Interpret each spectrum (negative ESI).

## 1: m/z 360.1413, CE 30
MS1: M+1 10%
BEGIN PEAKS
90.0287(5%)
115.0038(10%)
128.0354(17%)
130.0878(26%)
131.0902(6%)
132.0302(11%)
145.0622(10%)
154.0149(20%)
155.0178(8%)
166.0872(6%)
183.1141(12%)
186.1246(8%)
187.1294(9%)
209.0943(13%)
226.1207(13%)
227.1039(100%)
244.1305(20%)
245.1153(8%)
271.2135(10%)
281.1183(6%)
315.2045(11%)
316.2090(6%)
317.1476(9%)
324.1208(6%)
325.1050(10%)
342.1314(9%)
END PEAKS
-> Likely formula C14H23N3O8 ([M-H]-, ion C14H22N3O8-). (p = 0.99). Retention time: 109 s.
Fragment ions: 342.1314: C14H20N3O7- loss of H2O; 325.1050: C14H17N2O7- loss of H2O + NH3; 324.1208: C14H18N3O6- loss of 2 H2O; 245.1153: C10H17N2O5-; 244.1305: C10H18N3O4-; 227.1039: C10H15N2O4-; 186.1246: C8H16N3O2-; 183.1141: C9H15N2O2-; 166.0872: C9H12NO2-; 154.0149: C6H4NO4-; 145.0622: C5H9N2O3-; 132.0302: C4H6NO4-; 130.0878: C6H12NO2-; 128.0354: C5H6NO3-; 115.0038: C4H3O4-

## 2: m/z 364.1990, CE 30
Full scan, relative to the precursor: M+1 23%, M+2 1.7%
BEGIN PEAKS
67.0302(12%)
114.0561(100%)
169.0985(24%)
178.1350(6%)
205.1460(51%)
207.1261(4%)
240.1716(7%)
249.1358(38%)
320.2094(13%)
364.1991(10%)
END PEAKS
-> Ion formula C17H26N5O4-; adduct and structure open. (p = 1.00). Retention time: 113 s.
Fragment ions: 364.1991: C17H26N5O4- precursor; 320.2094: C16H26N5O2- loss of CO2; 249.1358: C12H17N4O2-; 240.1716: C12H22N3O2-; 205.1460: C11H17N4-; 178.1350: C10H16N3-; 169.0985: C8H13N2O2-; 114.0561: C5H8NO2-; 67.0302: C3H3N2-

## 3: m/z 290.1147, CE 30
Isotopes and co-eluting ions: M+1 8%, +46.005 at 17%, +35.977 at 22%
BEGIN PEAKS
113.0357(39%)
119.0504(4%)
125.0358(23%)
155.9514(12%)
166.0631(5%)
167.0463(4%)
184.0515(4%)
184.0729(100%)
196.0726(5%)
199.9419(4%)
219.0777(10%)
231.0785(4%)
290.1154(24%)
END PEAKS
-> Likely formula C14H17N3O4 ([M-H]-, ion C14H16N3O4-). Class: Carboxylic acids and derivatives. (p = 0.99). Retention time: 108 s.
Fragment ions: 290.1154: C14H16N3O4- precursor; 219.0777: C11H11N2O3- loss of C3H5NO; 196.0726: C8H10N3O3- loss of C6H6O; 184.0729: C7H10N3O3-; 166.0631: C7H8N3O2-; 125.0358: C5H5N2O2-; 119.0504: C8H7O-; 113.0357: C4H5N2O2-
Possible structures for C14H17N3O4 [M-H]- (probability): NC(=O)CCC1NC(=O)C(Cc2ccc(O)cc2)NC1=O (in silico): 20%; not listed: 80%

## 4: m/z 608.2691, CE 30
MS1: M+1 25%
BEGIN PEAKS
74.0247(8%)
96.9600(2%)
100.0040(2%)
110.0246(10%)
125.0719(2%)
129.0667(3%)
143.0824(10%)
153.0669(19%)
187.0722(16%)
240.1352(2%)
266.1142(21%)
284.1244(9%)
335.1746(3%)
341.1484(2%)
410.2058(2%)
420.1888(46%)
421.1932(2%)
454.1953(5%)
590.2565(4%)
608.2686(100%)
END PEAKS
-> Ion formula C26H38N7O10-; adduct and structure open. (p = 0.98). Retention time: 113 s.
Fragment ions: 608.2686: C26H38N7O10- precursor; 590.2565: C26H36N7O9- loss of H2O; 454.1953: C19H28N5O8-; 284.1244: C12H18N3O5-; 266.1142: C12H16N3O4-; 240.1352: C11H18N3O3-; 187.0722: C7H11N2O4-; 153.0669: C7H9N2O2-; 143.0824: C6H11N2O2-; 129.0667: C5H9N2O2-; 110.0246: C5H4NO2-; 74.0247: C2H4NO2-

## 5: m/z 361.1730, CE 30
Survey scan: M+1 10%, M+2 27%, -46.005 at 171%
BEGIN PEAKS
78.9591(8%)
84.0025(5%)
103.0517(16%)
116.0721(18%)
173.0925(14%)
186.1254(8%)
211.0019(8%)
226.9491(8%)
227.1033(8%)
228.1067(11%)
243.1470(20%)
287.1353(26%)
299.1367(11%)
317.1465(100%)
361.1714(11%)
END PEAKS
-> Ion formula C14H25N4O7-; adduct and structure open. Class: Polypeptides. (p = 1.00). Retention time: 109 s.
Fragment ions: 361.1714: C14H25N4O7- precursor; 317.1465: C12H21N4O6- loss of C2H4O; 299.1367: C12H19N4O5- loss of C2H6O2; 287.1353: C11H19N4O5- loss of C3H6O2; 243.1470: C10H19N4O3-; 227.1033: C10H15N2O4-; 186.1254: C8H16N3O2-; 173.0925: C7H13N2O3-; 116.0721: C5H10NO2-; 103.0517: C3H7N2O2-

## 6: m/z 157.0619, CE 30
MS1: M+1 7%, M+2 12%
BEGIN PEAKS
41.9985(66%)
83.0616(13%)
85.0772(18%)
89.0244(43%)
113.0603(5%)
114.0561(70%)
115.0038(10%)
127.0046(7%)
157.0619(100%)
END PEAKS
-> Ion formula C6H9N2O3-; adduct and structure open. Class: Carboxylic acids and derivatives. (p = 1.00). Retention time: 110 s.
Fragment ions: 157.0619: C6H9N2O3- precursor; 114.0561: C5H8NO2- loss of HNCO; 89.0244: C3H5O3- loss of C3H4N2; 85.0772: C4H9N2- loss of C2O3; 83.0616: C4H7N2- loss of C2H2O3; 41.9985: CNO-

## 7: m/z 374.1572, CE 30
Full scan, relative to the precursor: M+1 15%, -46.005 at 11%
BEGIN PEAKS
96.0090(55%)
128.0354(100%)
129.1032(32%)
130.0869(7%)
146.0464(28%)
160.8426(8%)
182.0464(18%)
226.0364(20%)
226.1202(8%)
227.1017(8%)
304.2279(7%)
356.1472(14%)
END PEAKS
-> Ion formula C15H24N3O8-; adduct and structure open. (p = 1.00). Retention time: 111 s.
Fragment ions: 356.1472: C15H22N3O7- loss of H2O; 226.1202: C10H16N3O3-; 226.0364: C9H8NO6-; 182.0464: C8H8NO4-; 146.0464: C5H8NO4-; 130.0869: C6H12NO2-; 129.1032: C6H13N2O-; 128.0354: C5H6NO3-; 96.0090: C4H2NO2-

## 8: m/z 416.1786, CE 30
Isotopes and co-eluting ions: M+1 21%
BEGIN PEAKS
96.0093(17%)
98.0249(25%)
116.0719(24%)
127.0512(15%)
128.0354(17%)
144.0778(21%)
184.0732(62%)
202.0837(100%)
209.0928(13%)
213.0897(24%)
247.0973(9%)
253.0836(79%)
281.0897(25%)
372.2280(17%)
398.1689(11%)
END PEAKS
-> Ion formula C16H26N5O8-; adduct and structure open. (p = 0.99). Retention time: 109 s.
Fragment ions: 398.1689: C16H24N5O7- loss of H2O; 281.0897: C11H13N4O5-; 253.0836: C11H13N2O5-; 209.0928: C10H13N2O3-; 202.0837: C7H12N3O4-; 184.0732: C7H10N3O3-; 144.0778: C5H10N3O2-; 128.0354: C5H6NO3-; 127.0512: C5H7N2O2-; 116.0719: C5H10NO2-; 98.0249: C4H4NO2-; 96.0093: C4H2NO2-

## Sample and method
Organism or sample type: Lacticaseibacillus casei
Acquired on: Thermo Orbitrap Exploris 120
Preparation in this study: Cells grown overnight in MRS, treated with 1.5 mM H2O2 for 2 h at 37 C, washed, pelleted. UPLC (HSS T3 reversed phase) with Orbitrap Exploris 120, positive and negative modes, DDA.
Sample: method: negative ion mode, reversed phase; time: 2 hours; material: bacterial cells; medium: MRS; genotype: wild type; dose: 1.5 mM; treatment: hydrogen peroxide oxidative stress
Data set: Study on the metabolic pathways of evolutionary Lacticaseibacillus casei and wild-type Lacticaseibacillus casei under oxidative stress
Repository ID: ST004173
